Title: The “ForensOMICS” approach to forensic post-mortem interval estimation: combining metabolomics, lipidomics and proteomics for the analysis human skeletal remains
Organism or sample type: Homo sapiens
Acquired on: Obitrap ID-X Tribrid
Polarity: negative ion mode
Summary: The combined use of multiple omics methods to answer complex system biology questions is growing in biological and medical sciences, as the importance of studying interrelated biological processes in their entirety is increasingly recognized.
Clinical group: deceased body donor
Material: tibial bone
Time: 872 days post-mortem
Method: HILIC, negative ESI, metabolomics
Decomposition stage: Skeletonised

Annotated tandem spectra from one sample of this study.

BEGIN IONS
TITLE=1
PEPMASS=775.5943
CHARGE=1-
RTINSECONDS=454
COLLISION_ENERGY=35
168.042 146 C4H11NO4P-
715.573 999 C40H80N2O6P- (loss of C2H4O2)
775.593 14 C42H84N2O8P- precursor
END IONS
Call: Lipid SM 36:1;O2 (C41H83N2O6P, [M+HCOO]-); chains and positions are not fixed. Estimated probability 0.96.

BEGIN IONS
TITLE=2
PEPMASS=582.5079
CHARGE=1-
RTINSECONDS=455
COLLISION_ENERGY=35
158.904 43
174.955 280
237.222 74 C16H29O-
246.982 51
255.232 60 C16H31O2-
258.759 45
258.958 44
280.263 187 C18H34NO-
310.930 59
418.125 44
437.878 55
536.503 999 C34H66NO3- (loss of CH2O2)
END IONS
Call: The ion is C35H68NO5-. Estimated probability 1.00.

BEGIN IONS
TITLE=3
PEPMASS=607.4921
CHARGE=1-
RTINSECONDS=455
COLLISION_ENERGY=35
80.900 11
86.006 11
104.900 12
168.003 12
279.232 256 C18H31O2-
281.247 999 C18H33O2-
296.354 12
297.242 135 C18H33O3-
333.930 14
394.794 15
432.528 13
561.486 673 C36H65O4- (loss of CH2O2)
END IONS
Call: The ion is C37H67O6-. Estimated probability 0.99.

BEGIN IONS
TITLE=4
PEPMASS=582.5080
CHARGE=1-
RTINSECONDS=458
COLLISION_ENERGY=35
93.045 30
132.152 35
162.807 38
174.955 187
237.221 118 C16H29O-
242.942 93
254.246 42 C16H32NO-
263.236 41 C18H31O-
280.263 254 C18H34NO-
310.869 42
310.929 51
359.839 39
488.482 67 C33H62NO- (loss of C2H6O4)
506.489 51 C33H64NO2- (loss of C2H4O3)
531.870 37
536.503 999 C34H66NO3- (loss of CH2O2)
END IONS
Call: The ion is C35H68NO5-. Likely class: Sphingolipids. Estimated probability 1.00.

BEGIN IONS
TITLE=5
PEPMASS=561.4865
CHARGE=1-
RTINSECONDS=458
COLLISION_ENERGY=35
84.948 38
95.873 35
112.875 39
112.985 136
142.140 39
166.062 43
261.089 44
279.231 314 C18H31O2-
281.247 999 C18H33O2-
297.242 161 C18H33O3-
346.405 39
379.102 38
420.734 44
530.135 46
561.487 423 C36H65O4- precursor
END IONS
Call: The ion is C36H65O4-. Likely class: Fatty Acyls. Estimated probability 1.00.

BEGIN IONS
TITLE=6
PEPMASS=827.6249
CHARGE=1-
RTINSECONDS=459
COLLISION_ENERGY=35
104.908 43
112.985 50
137.150 42
146.870 44
148.836 43
156.076 51
156.838 59
165.826 52
168.042 169 C4H11NO4P-
192.034 48
275.065 59
331.320 63 C20H43O3-
353.076 66
377.148 61
457.234 76 C23H38O7P-
691.447 80
767.604 999 C44H84N2O6P- (loss of C2H4O2)
815.725 66
END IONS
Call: sphingomyelin; SM 40:3;O2; C45H87N2O6P; [M+HCOO]-.

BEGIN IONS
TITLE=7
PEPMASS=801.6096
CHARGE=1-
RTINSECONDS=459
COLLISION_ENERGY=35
104.846 21
139.968 21
156.888 21
168.042 141 C4H11NO4P-
168.182 21
183.932 29
196.884 21
264.750 25
291.226 26
371.065 25
741.588 999 C42H82N2O6P- (loss of C2H4O2)
741.649 19
742.086 28
END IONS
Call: Level 3: SM 38:2;O2 | C43H85N2O6P | [M+HCOO]-.

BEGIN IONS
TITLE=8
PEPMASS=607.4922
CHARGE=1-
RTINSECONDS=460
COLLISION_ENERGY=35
100.933 52
108.896 28
162.854 36
168.896 31
215.926 28
279.231 352 C18H31O2-
281.247 999 C18H33O2-
297.242 81 C18H33O3-
418.151 35
561.487 669 C36H65O4- (loss of CH2O2)
END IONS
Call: The ion is C37H67O6-. Likely class: Fatty Acyls. Estimated probability 0.99.

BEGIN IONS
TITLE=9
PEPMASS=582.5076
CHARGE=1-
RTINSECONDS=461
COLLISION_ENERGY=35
93.050 11
136.939 11
174.955 50
237.221 123 C16H29O-
242.943 18
254.248 47 C16H32NO-
255.231 22
263.236 26
266.247 16
268.262 15
280.263 234 C18H34NO-
296.257 26
488.483 20
504.478 30
506.491 59 C33H64NO2- (loss of C2H4O3)
536.454 20
536.503 999 C34H66NO3- (loss of CH2O2)
END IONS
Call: The ion is C35H68NO5-. Likely class: Sphingolipids. Estimated probability 1.00.

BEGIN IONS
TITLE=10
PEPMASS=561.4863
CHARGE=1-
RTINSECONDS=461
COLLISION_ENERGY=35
75.055 33
112.985 210
199.938 44
279.231 291 C18H31O2-
281.247 999 C18H33O2-
283.262 66 C18H35O2-
297.243 66 C18H33O3-
302.066 41
306.959 41
383.121 45
436.467 39
561.487 387 C36H65O4- precursor
END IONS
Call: The ion is C36H65O4-. Estimated probability 1.00.

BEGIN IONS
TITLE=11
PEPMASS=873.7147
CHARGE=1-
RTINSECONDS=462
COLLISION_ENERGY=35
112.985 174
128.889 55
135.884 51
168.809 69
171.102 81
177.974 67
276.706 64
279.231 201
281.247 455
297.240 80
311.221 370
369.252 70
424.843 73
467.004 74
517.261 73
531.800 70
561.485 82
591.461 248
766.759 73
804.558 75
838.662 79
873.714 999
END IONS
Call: No confident match or formula.

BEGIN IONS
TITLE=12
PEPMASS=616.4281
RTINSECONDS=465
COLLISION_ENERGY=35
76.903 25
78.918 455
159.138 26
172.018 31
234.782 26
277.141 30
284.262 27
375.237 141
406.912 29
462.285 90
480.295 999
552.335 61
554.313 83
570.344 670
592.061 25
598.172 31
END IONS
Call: No confident match or formula.

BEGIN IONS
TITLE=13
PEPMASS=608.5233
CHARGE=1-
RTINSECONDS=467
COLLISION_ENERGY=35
104.979 43
106.955 31
135.948 34
219.104 34
237.221 59 C16H29O-
253.867 33
263.237 92 C18H31O-
280.263 42 C18H34NO-
281.247 49 C18H33O2-
283.263 48 C18H35O2-
284.267 38
306.279 191 C20H36NO-
350.304 33
530.494 46 C35H64NO2- (loss of C2H6O3)
532.509 41 C35H66NO2- (loss of C2H4O3)
562.237 39
562.518 999 C36H68NO3- (loss of CH2O2)
END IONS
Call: The ion is C37H70NO5-. Estimated probability 1.00.

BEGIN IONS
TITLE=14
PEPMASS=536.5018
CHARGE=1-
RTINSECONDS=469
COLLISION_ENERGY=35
225.999 131
237.221 294 C16H29O-
280.263 570 C18H34NO-
358.095 209
450.882 71
490.192 186
514.076 83
536.503 999 C34H66NO3- precursor
END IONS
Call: Likely formula C34H67NO3 ([M-H]-, ion C34H66NO3-). Likely class: Sphingolipids. Estimated probability 0.96.

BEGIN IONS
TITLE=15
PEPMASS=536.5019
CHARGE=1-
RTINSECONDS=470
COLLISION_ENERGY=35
87.885 32
97.074 26
109.149 31
113.851 28
159.860 28
206.196 30
221.091 30
251.161 37
255.232 999 C16H31O2-
270.901 28
281.247 263 C18H33O2-
286.031 29
299.258 124 C18H35O3-
343.784 30
356.886 27
490.570 31
END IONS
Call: Lipid Cer 34:1;O2 (C34H67NO3, [M-H]-); chains and positions are not fixed. This ion alone may not settle the call. Estimated probability 0.91.

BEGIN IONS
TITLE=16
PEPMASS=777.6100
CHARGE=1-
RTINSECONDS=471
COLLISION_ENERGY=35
168.042 153 C4H11NO4P-
599.487 11
717.588 999 C40H82N2O6P- (loss of C2H4O2)
717.663 19
777.608 17 C42H86N2O8P- precursor
END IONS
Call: Lipid SM 36:0;O2 (C41H85N2O6P, [M+HCOO]-); chains and positions are not fixed. Estimated probability 0.91.

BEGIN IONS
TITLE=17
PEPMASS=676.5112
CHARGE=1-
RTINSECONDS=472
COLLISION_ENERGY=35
104.944 42
112.985 999 C2H2NaO4-
121.120 42
136.141 43
139.006 118
142.132 38
268.099 53
276.339 41
343.947 42
446.828 41
487.225 41
END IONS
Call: The ion is C38H71NNaO7-. This ion alone may not settle the call. Estimated probability 0.98.

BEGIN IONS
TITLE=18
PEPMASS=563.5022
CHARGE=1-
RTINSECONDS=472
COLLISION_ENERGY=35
281.247 999 C18H33O2-
299.258 154 C18H35O3-
563.502 461 C36H67O4- precursor
END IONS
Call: The ion is C36H67O4-. Likely class: Fatty Acyls. Estimated probability 0.96.

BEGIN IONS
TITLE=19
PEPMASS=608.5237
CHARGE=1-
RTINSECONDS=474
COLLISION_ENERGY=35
93.102 12
104.971 13
112.921 13
192.908 12
235.206 13
237.221 53 C16H29O-
263.236 63 C18H31O-
280.264 20
281.247 28
281.961 12
283.263 14
306.279 181 C20H36NO-
308.294 56 C20H38NO-
322.273 20
472.171 14
514.497 18
530.493 28
532.509 71 C35H66NO2- (loss of C2H4O3)
533.571 14
562.518 999 C36H68NO3- (loss of CH2O2)
END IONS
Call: The ion is C37H70NO5-. Estimated probability 1.00.

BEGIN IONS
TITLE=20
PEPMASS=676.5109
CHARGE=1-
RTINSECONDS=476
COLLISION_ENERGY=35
87.025 159
112.985 999 C2H2NaO4-
124.930 166
149.197 202
266.911 175
599.375 179
630.310 182
END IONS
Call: The ion is C38H71NNaO7-. This ion alone may not settle the call. Estimated probability 0.98.
